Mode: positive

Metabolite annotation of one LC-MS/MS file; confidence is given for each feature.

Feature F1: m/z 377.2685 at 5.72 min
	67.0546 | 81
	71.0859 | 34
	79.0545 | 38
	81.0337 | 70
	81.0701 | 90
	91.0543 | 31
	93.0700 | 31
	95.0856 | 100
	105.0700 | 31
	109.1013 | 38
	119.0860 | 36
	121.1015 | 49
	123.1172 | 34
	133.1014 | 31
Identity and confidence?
Composition C23H37O4+; not identified further.
Peaks: 67.0546 C5H7+ | 71.0859 C5H11+ | 79.0545 C6H7+ | 81.0337 C5H5O+ | 81.0701 C6H9+ | 91.0543 C7H7+ | 93.0700 C7H9+ | 95.0856 C7H11+ | 105.0700 C8H9+ | 109.1013 C8H13+ | 119.0860 C9H11+ | 121.1015 C9H13+ | 123.1172 C9H15+ | 133.1014 C10H13+

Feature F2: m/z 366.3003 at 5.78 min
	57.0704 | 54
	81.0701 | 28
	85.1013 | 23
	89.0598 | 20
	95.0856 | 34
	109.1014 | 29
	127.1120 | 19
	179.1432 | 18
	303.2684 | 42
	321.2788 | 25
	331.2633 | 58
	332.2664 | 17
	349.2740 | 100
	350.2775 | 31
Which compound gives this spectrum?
Composition C22H40NO3+; not identified further.
Peaks: 57.0704 C4H9+ | 81.0701 C6H9+ | 85.1013 C6H13+ | 95.0856 C7H11+ | 109.1014 C8H13+ | 127.1120 C8H15O+ | 179.1432 C12H19O+ | 303.2684 C21H35O+ loss of CH5NO2 | 321.2788 C21H37O2+ loss of CH3NO | 331.2633 C22H35O2+ loss of H2O + NH3 | 349.2740 C22H37O3+ loss of NH3

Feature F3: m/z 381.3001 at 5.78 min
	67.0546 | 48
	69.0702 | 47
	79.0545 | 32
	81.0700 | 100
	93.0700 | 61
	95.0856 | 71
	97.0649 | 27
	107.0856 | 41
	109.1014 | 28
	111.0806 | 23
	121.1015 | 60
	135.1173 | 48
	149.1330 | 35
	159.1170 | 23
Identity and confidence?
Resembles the [M+H]+ spectrum of FA 20:3;O2 (m/z 339.2530); the precursor differs by +C3H6. Likely C23H40O4, observed as [M+H]+. The formula is firmer than the structure.
Peaks: 67.0546 C5H7+ | 69.0702 C5H9+ | 79.0545 C6H7+ | 81.0700 C6H9+ | 93.0700 C7H9+ | 95.0856 C7H11+ | 97.0649 C6H9O+ | 107.0856 C8H11+ | 109.1014 C8H13+ | 111.0806 C7H11O+ | 121.1015 C9H13+ | 135.1173 C10H15+ | 149.1330 C11H17+

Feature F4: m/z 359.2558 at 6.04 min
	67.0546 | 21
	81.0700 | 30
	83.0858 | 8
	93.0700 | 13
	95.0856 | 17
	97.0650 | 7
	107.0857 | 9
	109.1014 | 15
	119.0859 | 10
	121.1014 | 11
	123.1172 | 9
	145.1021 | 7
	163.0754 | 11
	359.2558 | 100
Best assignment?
Composition C21H36NaO3+; not identified further. Another ion of the same compound would help confirm this.
Peaks: 67.0546 C5H7+ | 81.0700 C6H9+ | 83.0858 C6H11+ | 93.0700 C7H9+ | 95.0856 C7H11+ | 97.0650 C6H9O+ | 107.0857 C8H11+ | 109.1014 C8H13+ | 119.0859 C9H11+ | 121.1014 C9H13+ | 123.1172 C9H15+ | 145.1021 C11H13+ | 163.0754 C10H11O2+ | 359.2558 precursor

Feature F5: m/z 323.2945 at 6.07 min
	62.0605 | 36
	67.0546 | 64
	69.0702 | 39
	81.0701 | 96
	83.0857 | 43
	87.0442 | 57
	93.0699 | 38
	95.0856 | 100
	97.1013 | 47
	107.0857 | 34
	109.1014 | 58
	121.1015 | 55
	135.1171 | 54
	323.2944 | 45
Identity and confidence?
Composition C21H39O2+; not identified further. Likely class: Fatty Acyls.
Peaks: 67.0546 C5H7+ | 69.0702 C5H9+ | 81.0701 C6H9+ | 83.0857 C6H11+ | 87.0442 C4H7O2+ | 93.0699 C7H9+ | 95.0856 C7H11+ | 97.1013 C7H13+ | 107.0857 C8H11+ | 109.1014 C8H13+ | 121.1015 C9H13+ | 135.1171 C10H15+ | 323.2944 precursor

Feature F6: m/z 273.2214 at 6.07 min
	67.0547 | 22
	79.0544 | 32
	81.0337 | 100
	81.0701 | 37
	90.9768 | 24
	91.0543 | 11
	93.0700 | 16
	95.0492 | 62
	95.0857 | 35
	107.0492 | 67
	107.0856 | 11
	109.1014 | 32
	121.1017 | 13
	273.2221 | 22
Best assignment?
Composition C19H29O+; not identified further.
Peaks: 67.0547 C5H7+ | 79.0544 C6H7+ | 81.0337 C5H5O+ | 81.0701 C6H9+ | 91.0543 C7H7+ | 93.0700 C7H9+ | 95.0492 C6H7O+ | 95.0857 C7H11+ | 107.0492 C7H7O+ | 107.0856 C8H11+ | 109.1014 C8H13+ | 121.1017 C9H13+ | 273.2221 precursor

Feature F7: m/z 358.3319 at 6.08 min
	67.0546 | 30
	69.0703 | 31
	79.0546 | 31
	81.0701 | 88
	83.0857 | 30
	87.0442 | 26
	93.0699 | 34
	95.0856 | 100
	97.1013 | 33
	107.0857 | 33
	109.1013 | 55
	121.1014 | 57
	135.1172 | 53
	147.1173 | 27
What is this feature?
Composition C21H44NO3+; not identified further.
Peaks: 67.0546 C5H7+ | 69.0703 C5H9+ | 79.0546 C6H7+ | 81.0701 C6H9+ | 83.0857 C6H11+ | 87.0442 C4H7O2+ | 93.0699 C7H9+ | 95.0856 C7H11+ | 97.1013 C7H13+ | 107.0857 C8H11+ | 109.1013 C8H13+ | 121.1014 C9H13+ | 135.1172 C10H15+ | 147.1173 C11H15+

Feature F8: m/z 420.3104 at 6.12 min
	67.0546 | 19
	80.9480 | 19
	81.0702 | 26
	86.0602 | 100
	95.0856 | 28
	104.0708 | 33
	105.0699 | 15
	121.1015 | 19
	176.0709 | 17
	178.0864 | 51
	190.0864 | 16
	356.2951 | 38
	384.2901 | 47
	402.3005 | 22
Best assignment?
Composition C25H42NO4+; not identified further.
Peaks: 67.0546 C5H7+ | 81.0702 C6H9+ | 86.0602 C4H8NO+ | 95.0856 C7H11+ | 104.0708 C4H10NO2+ | 105.0699 C8H9+ | 121.1015 C9H13+ | 176.0709 C10H10NO2+ | 178.0864 C10H12NO2+ | 190.0864 C11H12NO2+ | 356.2951 C24H38NO+ loss of CH2O2 + H2O | 384.2901 C25H38NO2+ loss of 2 H2O | 402.3005 C25H40NO3+ loss of H2O

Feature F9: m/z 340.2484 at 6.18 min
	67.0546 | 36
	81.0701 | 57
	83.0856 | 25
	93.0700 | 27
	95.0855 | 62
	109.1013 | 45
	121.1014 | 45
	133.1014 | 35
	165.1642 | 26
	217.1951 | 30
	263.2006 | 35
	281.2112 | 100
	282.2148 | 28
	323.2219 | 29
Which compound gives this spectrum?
C19H34NO4+; most likely C19H30O4 as [M+NH4]+. No structure assigned.
Peaks: 67.0546 C5H7+ | 81.0701 C6H9+ | 83.0856 C6H11+ | 93.0700 C7H9+ | 95.0855 C7H11+ | 109.1013 C8H13+ | 121.1014 C9H13+ | 133.1014 C10H13+ | 165.1642 C12H21+ | 217.1951 C16H25+ | 263.2006 C17H27O2+ loss of C2H7NO2 | 281.2112 C17H29O3+ loss of C2H5NO | 323.2219 C19H31O4+ loss of NH3

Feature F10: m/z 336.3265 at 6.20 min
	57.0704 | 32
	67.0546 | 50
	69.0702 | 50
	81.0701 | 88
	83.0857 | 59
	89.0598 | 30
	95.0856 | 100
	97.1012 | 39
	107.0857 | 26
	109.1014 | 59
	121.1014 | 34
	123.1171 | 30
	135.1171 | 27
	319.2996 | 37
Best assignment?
C22H42NO+; most likely C22H41NO as [M+H]+. No structure assigned.
Peaks: 57.0704 C4H9+ | 67.0546 C5H7+ | 69.0702 C5H9+ | 81.0701 C6H9+ | 83.0857 C6H11+ | 95.0856 C7H11+ | 97.1012 C7H13+ | 107.0857 C8H11+ | 109.1014 C8H13+ | 121.1014 C9H13+ | 123.1171 C9H15+ | 135.1171 C10H15+ | 319.2996 C22H39O+ loss of NH3

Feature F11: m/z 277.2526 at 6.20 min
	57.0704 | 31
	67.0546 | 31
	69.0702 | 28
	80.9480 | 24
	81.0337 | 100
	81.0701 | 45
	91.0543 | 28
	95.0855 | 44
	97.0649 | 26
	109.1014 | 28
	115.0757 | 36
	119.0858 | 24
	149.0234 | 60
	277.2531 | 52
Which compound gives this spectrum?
Composition C19H33O+; not identified further.
Peaks: 57.0704 C4H9+ | 67.0546 C5H7+ | 69.0702 C5H9+ | 81.0337 C5H5O+ | 81.0701 C6H9+ | 91.0543 C7H7+ | 95.0855 C7H11+ | 97.0649 C6H9O+ | 109.1014 C8H13+ | 119.0858 C9H11+ | 277.2531 precursor

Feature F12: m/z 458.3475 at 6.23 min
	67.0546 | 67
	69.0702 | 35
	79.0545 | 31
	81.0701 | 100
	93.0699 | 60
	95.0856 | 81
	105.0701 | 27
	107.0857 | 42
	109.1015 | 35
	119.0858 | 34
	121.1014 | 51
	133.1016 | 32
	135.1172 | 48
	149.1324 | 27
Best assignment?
C25H48NO6+; most likely C25H44O6 as [M+NH4]+. No structure assigned.
Peaks: 67.0546 C5H7+ | 69.0702 C5H9+ | 79.0545 C6H7+ | 81.0701 C6H9+ | 93.0699 C7H9+ | 95.0856 C7H11+ | 105.0701 C8H9+ | 107.0857 C8H11+ | 109.1015 C8H13+ | 119.0858 C9H11+ | 121.1014 C9H13+ | 133.1016 C10H13+ | 135.1172 C10H15+ | 149.1324 C11H17+

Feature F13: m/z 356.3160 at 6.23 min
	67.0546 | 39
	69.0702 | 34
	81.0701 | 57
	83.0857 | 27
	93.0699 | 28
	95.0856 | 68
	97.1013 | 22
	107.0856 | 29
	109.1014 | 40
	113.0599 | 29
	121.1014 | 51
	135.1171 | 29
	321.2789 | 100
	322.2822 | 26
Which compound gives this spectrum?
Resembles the [M+NH4]+ spectrum of MG 18:2 (m/z 372.3108); the precursor differs by -O. Likely C21H38O3, observed as [M+NH4]+. The link is tentative.
Peaks: 67.0546 C5H7+ | 69.0702 C5H9+ | 81.0701 C6H9+ | 83.0857 C6H11+ | 93.0699 C7H9+ | 95.0856 C7H11+ | 97.1013 C7H13+ | 107.0856 C8H11+ | 109.1014 C8H13+ | 121.1014 C9H13+ | 135.1171 C10H15+ | 321.2789 C21H37O2+ loss of H2O + NH3

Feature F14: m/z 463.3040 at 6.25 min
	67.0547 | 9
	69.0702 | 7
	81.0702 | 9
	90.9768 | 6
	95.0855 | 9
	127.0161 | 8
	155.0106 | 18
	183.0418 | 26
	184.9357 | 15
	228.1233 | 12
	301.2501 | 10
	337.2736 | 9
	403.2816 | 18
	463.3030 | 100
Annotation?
C25H44NaO6+; most likely C25H44O6 as [M+Na]+. No structure assigned. Another ion of the same compound would help confirm this.
Peaks: 67.0547 C5H7+ | 69.0702 C5H9+ | 81.0702 C6H9+ | 95.0855 C7H11+ | 301.2501 C19H34NaO+ | 337.2736 C21H37O3+ | 403.2816 C23H40NaO4+ loss of C2H4O2 | 463.3030 precursor

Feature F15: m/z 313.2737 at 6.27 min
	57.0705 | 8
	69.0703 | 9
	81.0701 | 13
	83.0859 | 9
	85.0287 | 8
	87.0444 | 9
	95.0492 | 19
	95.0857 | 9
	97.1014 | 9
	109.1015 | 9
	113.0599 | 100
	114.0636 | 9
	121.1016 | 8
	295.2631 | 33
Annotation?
Composition C19H37O3+; not identified further.
Peaks: 57.0705 C4H9+ | 69.0703 C5H9+ | 81.0701 C6H9+ | 83.0859 C6H11+ | 85.0287 C4H5O2+ | 87.0444 C4H7O2+ | 95.0492 C6H7O+ | 95.0857 C7H11+ | 97.1014 C7H13+ | 109.1015 C8H13+ | 113.0599 C6H9O2+ | 121.1016 C9H13+ | 295.2631 C19H35O2+ loss of H2O

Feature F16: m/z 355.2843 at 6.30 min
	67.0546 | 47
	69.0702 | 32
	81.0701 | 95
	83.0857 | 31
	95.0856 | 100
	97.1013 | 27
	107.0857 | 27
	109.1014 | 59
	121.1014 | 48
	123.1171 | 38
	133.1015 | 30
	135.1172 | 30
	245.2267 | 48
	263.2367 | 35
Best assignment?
Composition C21H39O4+; not identified further.
Peaks: 67.0546 C5H7+ | 69.0702 C5H9+ | 81.0701 C6H9+ | 83.0857 C6H11+ | 95.0856 C7H11+ | 97.1013 C7H13+ | 107.0857 C8H11+ | 109.1014 C8H13+ | 121.1014 C9H13+ | 123.1171 C9H15+ | 133.1015 C10H13+ | 135.1172 C10H15+ | 245.2267 C18H29+ | 263.2367 C18H31O+ loss of C3H8O3

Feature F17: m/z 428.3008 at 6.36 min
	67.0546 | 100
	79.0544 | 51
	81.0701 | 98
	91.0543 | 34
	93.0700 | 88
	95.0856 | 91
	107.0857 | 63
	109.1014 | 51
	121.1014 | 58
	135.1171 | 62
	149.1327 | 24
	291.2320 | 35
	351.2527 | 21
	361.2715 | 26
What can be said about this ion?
C23H42NO6+; most likely C23H38O6 as [M+NH4]+. No structure assigned. Likely class: Fatty Acyls.
Peaks: 67.0546 C5H7+ | 79.0544 C6H7+ | 81.0701 C6H9+ | 91.0543 C7H7+ | 93.0700 C7H9+ | 95.0856 C7H11+ | 107.0857 C8H11+ | 109.1014 C8H13+ | 121.1014 C9H13+ | 135.1171 C10H15+ | 149.1327 C11H17+ | 291.2320 C19H31O2+ | 351.2527 C21H35O4+ loss of C2H7NO2

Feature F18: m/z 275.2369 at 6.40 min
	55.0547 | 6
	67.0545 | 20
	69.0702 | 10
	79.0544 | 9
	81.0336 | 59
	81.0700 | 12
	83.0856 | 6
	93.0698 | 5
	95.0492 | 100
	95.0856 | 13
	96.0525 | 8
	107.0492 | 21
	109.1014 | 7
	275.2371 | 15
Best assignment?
Composition C19H31O+; not identified further.
Peaks: 55.0547 C4H7+ | 67.0545 C5H7+ | 69.0702 C5H9+ | 79.0544 C6H7+ | 81.0336 C5H5O+ | 81.0700 C6H9+ | 83.0856 C6H11+ | 93.0698 C7H9+ | 95.0492 C6H7O+ | 95.0856 C7H11+ | 107.0492 C7H7O+ | 109.1014 C8H13+ | 275.2371 precursor

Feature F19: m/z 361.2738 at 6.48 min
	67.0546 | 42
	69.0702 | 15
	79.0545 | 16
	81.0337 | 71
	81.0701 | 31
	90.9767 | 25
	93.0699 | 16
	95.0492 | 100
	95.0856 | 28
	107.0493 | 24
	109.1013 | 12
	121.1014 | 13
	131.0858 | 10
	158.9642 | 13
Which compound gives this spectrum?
Composition C23H37O3+; not identified further.
Peaks: 67.0546 C5H7+ | 69.0702 C5H9+ | 79.0545 C6H7+ | 81.0337 C5H5O+ | 81.0701 C6H9+ | 93.0699 C7H9+ | 95.0492 C6H7O+ | 95.0856 C7H11+ | 107.0493 C7H7O+ | 109.1013 C8H13+ | 121.1014 C9H13+ | 131.0858 C10H11+

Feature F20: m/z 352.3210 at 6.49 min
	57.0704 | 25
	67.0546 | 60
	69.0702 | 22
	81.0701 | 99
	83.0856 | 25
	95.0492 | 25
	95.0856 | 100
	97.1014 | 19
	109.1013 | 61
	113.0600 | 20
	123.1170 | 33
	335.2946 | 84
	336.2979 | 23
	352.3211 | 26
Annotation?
Composition C22H42NO2+; not identified further.
Peaks: 57.0704 C4H9+ | 67.0546 C5H7+ | 69.0702 C5H9+ | 81.0701 C6H9+ | 83.0856 C6H11+ | 95.0492 C6H7O+ | 95.0856 C7H11+ | 97.1014 C7H13+ | 109.1013 C8H13+ | 113.0600 C6H9O2+ | 123.1170 C9H15+ | 335.2946 C22H39O2+ loss of NH3 | 352.3211 precursor

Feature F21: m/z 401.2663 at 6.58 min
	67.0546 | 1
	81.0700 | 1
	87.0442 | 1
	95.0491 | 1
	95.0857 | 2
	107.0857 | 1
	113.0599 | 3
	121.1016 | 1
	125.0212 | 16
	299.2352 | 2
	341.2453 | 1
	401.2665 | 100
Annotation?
C23H38NaO4+; most likely C23H38O4 as [M+Na]+. No structure assigned.
Ranked candidates for C23H38O4 [M+Na]+: Persenone A, CCCCCC=CCC=CCCCCCC=CC(=O)CC(O)COC(C)=O: 11% | CCC=CC=CC=CCCCCCCCCC1(C)CC(C)(CC(=O)O)OO1: 8% | other: 81%
Peaks: 67.0546 C5H7+ | 81.0700 C6H9+ | 87.0442 C4H7O2+ | 95.0491 C6H7O+ | 95.0857 C7H11+ | 107.0857 C8H11+ | 113.0599 C6H9O2+ | 121.1016 C9H13+ | 125.0212 C4H6NaO3+ | 299.2352 C19H32NaO+ | 341.2453 C21H34NaO2+ loss of C2H4O2 | 401.2665 precursor

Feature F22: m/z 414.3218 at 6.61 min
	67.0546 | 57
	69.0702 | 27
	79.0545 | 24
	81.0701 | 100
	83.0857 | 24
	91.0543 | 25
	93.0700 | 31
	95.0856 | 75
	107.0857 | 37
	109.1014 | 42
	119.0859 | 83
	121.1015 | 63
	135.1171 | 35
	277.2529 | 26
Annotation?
C23H44NO5+; most likely C23H40O5 as [M+NH4]+. No structure assigned.
Peaks: 67.0546 C5H7+ | 69.0702 C5H9+ | 79.0545 C6H7+ | 81.0701 C6H9+ | 83.0857 C6H11+ | 91.0543 C7H7+ | 93.0700 C7H9+ | 95.0856 C7H11+ | 107.0857 C8H11+ | 109.1014 C8H13+ | 119.0859 C9H11+ | 121.1015 C9H13+ | 135.1171 C10H15+ | 277.2529 C19H33O+

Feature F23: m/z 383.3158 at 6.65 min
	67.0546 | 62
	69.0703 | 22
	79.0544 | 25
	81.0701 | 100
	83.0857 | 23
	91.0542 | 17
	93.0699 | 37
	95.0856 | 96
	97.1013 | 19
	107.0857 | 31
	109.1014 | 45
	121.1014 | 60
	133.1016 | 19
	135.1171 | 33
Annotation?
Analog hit: Avocadyne Acetate | C#CCCCCCCCCCCCC(O)CC(O)COC(C)=O | [M+H]+ | delta +56.0626 | +C4H8. Ion C23H43O4+, neutral C23H42O4. Probably C4H8 more (longer chain); the site is not known. The formula is firmer than the structure.
Peaks: 67.0546 C5H7+ | 69.0703 C5H9+ | 79.0544 C6H7+ | 81.0701 C6H9+ | 83.0857 C6H11+ | 91.0542 C7H7+ | 93.0699 C7H9+ | 95.0856 C7H11+ | 97.1013 C7H13+ | 107.0857 C8H11+ | 109.1014 C8H13+ | 121.1014 C9H13+ | 133.1016 C10H13+ | 135.1171 C10H15+

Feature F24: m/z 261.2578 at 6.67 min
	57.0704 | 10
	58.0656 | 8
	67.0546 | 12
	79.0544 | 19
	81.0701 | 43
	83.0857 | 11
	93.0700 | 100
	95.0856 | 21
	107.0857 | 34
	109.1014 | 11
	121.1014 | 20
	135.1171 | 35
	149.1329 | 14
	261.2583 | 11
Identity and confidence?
Composition C19H33+; not identified further.
Peaks: 57.0704 C4H9+ | 67.0546 C5H7+ | 79.0544 C6H7+ | 81.0701 C6H9+ | 83.0857 C6H11+ | 93.0700 C7H9+ | 95.0856 C7H11+ | 107.0857 C8H11+ | 109.1014 C8H13+ | 121.1014 C9H13+ | 135.1171 C10H15+ | 149.1329 C11H17+ | 261.2583 precursor

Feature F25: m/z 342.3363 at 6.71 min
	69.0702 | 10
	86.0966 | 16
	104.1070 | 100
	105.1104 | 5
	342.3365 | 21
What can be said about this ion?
Level 3: related to the [M+H]+ ion of Palmitoylethanolamide, CCCCCCCCCCCCCCCC(=O)NCCO, with +C3H6 (+42.0470 Da). Formula C21H43NO2, [M+H]+. The link is tentative.
Peaks: 69.0702 C5H9+ | 86.0966 C5H12N+ | 104.1070 C5H14NO+ | 342.3365 precursor

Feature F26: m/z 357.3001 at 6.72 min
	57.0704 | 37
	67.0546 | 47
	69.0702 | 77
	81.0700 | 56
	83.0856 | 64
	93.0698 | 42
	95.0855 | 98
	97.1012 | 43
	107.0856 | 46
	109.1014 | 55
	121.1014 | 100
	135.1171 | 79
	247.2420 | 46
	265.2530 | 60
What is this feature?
[M+H]+ of MG 18:1, C21H40O4.
Peaks: 57.0704 C4H9+ | 67.0546 C5H7+ | 69.0702 C5H9+ | 81.0700 C6H9+ | 83.0856 C6H11+ | 93.0698 C7H9+ | 95.0855 C7H11+ | 97.1012 C7H13+ | 107.0856 C8H11+ | 109.1014 C8H13+ | 121.1014 C9H13+ | 135.1171 C10H15+ | 247.2420 C18H31+ | 265.2530 C18H33O+ loss of C3H8O3

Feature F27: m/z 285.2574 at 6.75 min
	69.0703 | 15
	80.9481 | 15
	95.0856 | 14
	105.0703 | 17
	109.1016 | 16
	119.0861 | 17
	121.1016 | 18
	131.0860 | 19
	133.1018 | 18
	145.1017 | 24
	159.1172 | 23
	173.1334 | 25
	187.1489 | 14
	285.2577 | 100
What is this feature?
Composition C21H33+; not identified further.
Peaks: 69.0703 C5H9+ | 95.0856 C7H11+ | 105.0703 C8H9+ | 109.1016 C8H13+ | 119.0861 C9H11+ | 121.1016 C9H13+ | 131.0860 C10H11+ | 133.1018 C10H13+ | 145.1017 C11H13+ | 159.1172 C12H15+ | 173.1334 C13H17+ | 187.1489 C14H19+ loss of C7H14 | 285.2577 precursor

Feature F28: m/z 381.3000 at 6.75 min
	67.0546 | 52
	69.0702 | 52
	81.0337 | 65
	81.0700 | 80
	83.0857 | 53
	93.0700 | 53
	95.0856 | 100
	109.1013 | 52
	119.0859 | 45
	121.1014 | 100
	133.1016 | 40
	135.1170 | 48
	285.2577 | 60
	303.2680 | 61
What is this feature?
Composition C23H41O4+; not identified further.
Peaks: 67.0546 C5H7+ | 69.0702 C5H9+ | 81.0337 C5H5O+ | 81.0700 C6H9+ | 83.0857 C6H11+ | 93.0700 C7H9+ | 95.0856 C7H11+ | 109.1013 C8H13+ | 119.0859 C9H11+ | 121.1014 C9H13+ | 133.1016 C10H13+ | 135.1170 C10H15+ | 285.2577 C21H33+ loss of C2H8O4 | 303.2680 C21H35O+ loss of C2H6O3

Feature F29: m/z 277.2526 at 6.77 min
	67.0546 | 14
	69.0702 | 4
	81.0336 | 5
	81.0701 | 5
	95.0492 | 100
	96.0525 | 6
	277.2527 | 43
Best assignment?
Composition C19H33O+; not identified further.
Ranked candidates: 1-(furan-2-yl)pentadecan-1-ol, CCCCCCCCCCCCCCC(O)c1ccco1 as [M+H-H2O]+: 8% | 2-[(E)-pentadec-1-enyl]furan, CCCCCCCCCCCCCC=Cc1ccco1 as [M+H]+: 6% | other: 86%
Peaks: 67.0546 C5H7+ | 69.0702 C5H9+ | 81.0336 C5H5O+ | 81.0701 C6H9+ | 95.0492 C6H7O+ | 277.2527 precursor

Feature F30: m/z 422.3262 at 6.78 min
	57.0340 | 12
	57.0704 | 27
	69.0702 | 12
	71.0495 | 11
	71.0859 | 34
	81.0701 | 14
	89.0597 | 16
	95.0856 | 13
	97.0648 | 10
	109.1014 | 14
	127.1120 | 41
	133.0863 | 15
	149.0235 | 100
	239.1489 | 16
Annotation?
Composition C25H44NO4+; not identified further.
Peaks: 57.0340 C3H5O+ | 57.0704 C4H9+ | 69.0702 C5H9+ | 71.0495 C4H7O+ | 71.0859 C5H11+ | 81.0701 C6H9+ | 95.0856 C7H11+ | 97.0648 C6H9O+ | 109.1014 C8H13+ | 127.1120 C8H15O+ | 149.0235 C8H5O3+

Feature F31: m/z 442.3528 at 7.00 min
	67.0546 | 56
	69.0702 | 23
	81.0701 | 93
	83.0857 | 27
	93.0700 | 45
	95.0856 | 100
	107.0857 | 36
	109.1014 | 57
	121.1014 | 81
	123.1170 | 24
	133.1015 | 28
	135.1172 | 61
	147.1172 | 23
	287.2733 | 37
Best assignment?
Composition C25H48NO5+; not identified further.
Peaks: 67.0546 C5H7+ | 69.0702 C5H9+ | 81.0701 C6H9+ | 83.0857 C6H11+ | 93.0700 C7H9+ | 95.0856 C7H11+ | 107.0857 C8H11+ | 109.1014 C8H13+ | 121.1014 C9H13+ | 123.1170 C9H15+ | 133.1015 C10H13+ | 135.1172 C10H15+ | 147.1172 C11H15+

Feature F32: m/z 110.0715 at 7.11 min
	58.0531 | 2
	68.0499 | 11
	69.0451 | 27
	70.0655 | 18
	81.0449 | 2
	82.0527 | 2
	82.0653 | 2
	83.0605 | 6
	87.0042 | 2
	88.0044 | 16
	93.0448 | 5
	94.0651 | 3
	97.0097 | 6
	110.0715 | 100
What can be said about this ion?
Composition C5H8N3+; not identified further.
Peaks: 68.0499 C4H6N+ loss of CH2N2 | 69.0451 C3H5N2+ loss of C2H3N | 70.0655 C4H8N+ loss of CN2 | 81.0449 C4H5N2+ loss of CH3N | 83.0605 C4H7N2+ loss of HCN | 93.0448 C5H5N2+ loss of NH3 | 110.0715 precursor

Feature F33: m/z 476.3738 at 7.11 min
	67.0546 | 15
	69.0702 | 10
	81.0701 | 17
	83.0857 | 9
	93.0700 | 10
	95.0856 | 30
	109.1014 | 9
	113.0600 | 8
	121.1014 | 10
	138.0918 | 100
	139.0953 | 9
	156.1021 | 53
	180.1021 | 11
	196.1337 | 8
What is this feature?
Ion formula probably C29H50NO4+.
Peaks: 67.0546 C5H7+ | 69.0702 C5H9+ | 81.0701 C6H9+ | 83.0857 C6H11+ | 93.0700 C7H9+ | 95.0856 C7H11+ | 109.1014 C8H13+ | 113.0600 C6H9O2+ | 121.1014 C9H13+ | 138.0918 C8H12NO+ | 156.1021 C8H14NO2+ | 180.1021 C10H14NO2+ | 196.1337 C11H18NO2+
